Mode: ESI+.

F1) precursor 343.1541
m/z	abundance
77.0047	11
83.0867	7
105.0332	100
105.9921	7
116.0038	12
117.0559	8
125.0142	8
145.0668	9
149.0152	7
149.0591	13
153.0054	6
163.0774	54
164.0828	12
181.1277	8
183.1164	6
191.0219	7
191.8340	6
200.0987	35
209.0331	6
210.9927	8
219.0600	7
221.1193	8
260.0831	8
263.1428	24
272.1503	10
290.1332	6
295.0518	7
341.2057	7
C20H23O5+; most likely C20H22O5 as [M+H]+. No structure assigned. Retention time: 3.4 min.
Annotated peaks: 263.1428: C19H19O+ loss of CH4O4; 221.1193: C13H17O3+ loss of C7H6O2; 183.1164: C14H15+ loss of C6H8O5; 149.0591: C9H9O2+ loss of C11H14O3; 117.0559: C5H9O3+; 105.0332: C7H5O+; 83.0867: C6H11+
Possible structures for C20H22O5 [M+H]+ (probability): Di(propylene glycol) dibenzoate, CC(COCC(C)OC(=O)c1ccccc1)OC(=O)c1ccccc1: 0.21; 2-(2-benzoyloxypropoxy)propyl benzoate, CC(COC(=O)c1ccccc1)OCC(C)OC(=O)c1ccccc1: 0.19; 3-(3-benzoyloxypropoxy)propyl benzoate, O=C(OCCCOCCCOC(=O)c1ccccc1)c1ccccc1: 0.08; something else: 0.52

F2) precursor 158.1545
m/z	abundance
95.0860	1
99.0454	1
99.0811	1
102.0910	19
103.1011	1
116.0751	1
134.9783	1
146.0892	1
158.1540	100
C9H20NO+; most likely C9H19NO as [M+H]+. No structure assigned. Retention time: 3.8 min.
Annotated peaks: 158.1540: C9H20NO+ precursor; 102.0910: C5H12NO+ loss of C4H8; 99.0811: C6H11O+ loss of C3H9N; 95.0860: C7H11+ loss of C2H9NO

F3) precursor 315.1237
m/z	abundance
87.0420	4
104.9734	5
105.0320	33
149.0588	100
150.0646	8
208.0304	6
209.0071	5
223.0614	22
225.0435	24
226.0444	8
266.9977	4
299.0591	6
C18H19O5+; most likely C18H18O5 as [M+H]+. No structure assigned. Retention time: 4.9 min.
Annotated peaks: 223.0614: C11H11O5+ loss of C7H8; 149.0588: C9H9O2+ loss of C9H10O3
Possible structures for C18H18O5 [M+H]+ (probability): Diethylene glycol dibenzoate, O=C(OCCOCCOC(=O)c1ccccc1)c1ccccc1: 0.43; something else: 0.57

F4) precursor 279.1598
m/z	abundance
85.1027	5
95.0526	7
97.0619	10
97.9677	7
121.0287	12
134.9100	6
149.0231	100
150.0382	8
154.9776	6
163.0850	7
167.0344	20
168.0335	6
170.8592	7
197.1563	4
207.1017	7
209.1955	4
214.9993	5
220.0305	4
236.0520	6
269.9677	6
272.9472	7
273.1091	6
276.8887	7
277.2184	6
C16H23O4+; most likely C16H22O4 as [M+H]+. No structure assigned. Class: Benzene and substituted derivatives. Retention time: 5.7 min.
Annotated peaks: 207.1017: C12H15O3+ loss of C4H8O; 167.0344: C8H7O4+ loss of C8H16; 149.0231: C8H5O3+ loss of C8H18O; 121.0287: C7H5O2+ loss of C9H18O2

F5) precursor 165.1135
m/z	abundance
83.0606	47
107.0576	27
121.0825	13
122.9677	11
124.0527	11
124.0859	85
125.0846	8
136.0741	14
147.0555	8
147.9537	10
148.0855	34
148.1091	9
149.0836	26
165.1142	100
Composition C8H13N4+; not identified further. This ion alone may not settle the call. Retention time: 10.0 min.
Annotated peaks: 165.1142: C8H13N4+ precursor; 149.0836: C7H9N4+ loss of CH4; 136.0741: C6H8N4+•; 124.0859: C6H10N3+ loss of C2H3N; 83.0606: C4H7N2+ loss of C4H6N2

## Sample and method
Instrument: maXis
Study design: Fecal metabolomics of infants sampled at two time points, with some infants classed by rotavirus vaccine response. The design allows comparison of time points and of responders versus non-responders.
Run type: blank
Title: CMI - UVA Fecal Metabolomics 10.11.2018
Tags: CMI, GNPS, Fecal, Metabolomics
